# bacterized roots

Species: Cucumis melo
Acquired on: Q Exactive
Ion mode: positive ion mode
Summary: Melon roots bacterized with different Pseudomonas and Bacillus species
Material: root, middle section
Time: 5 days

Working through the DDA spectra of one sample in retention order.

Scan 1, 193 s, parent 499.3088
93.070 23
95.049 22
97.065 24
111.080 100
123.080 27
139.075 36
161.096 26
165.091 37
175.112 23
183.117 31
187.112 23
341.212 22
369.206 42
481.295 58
Level 4: C30H43O6+.
Fragment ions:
  481.295: C30H41O5+ (loss of H2O)
  369.206: C23H29O4+ (loss of C7H14O2)
  341.212: C22H29O3+ (loss of C8H14O3)
  187.112: C13H15O+
  183.117: C14H15+
  175.112: C12H15O+
  165.091: C10H13O2+
  161.096: C11H13O+
  139.075: C8H11O2+
  123.080: C8H11O+
  111.080: C7H11O+
  97.065: C6H9O+
  95.049: C6H7O+
  93.070: C7H9+

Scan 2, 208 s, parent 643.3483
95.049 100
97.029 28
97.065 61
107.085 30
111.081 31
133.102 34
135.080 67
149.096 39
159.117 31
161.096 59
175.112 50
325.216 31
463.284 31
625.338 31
Composition C36H51O10+; not identified further. Class: Steroids and steroid derivatives. Confidence 0.94.
Fragment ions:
  625.338: C36H49O9+ (loss of H2O)
  463.284: C30H39O4+ (loss of C6H12O6)
  325.216: C22H29O2+
  175.112: C12H15O+
  161.096: C11H13O+
  159.117: C12H15+
  149.096: C10H13O+
  135.080: C9H11O+
  133.102: C10H13+
  111.081: C7H11O+
  107.085: C8H11+
  97.065: C6H9O+
  97.029: C5H5O2+
  95.049: C6H7O+

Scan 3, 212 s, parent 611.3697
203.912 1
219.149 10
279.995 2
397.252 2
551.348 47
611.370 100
Unknown.
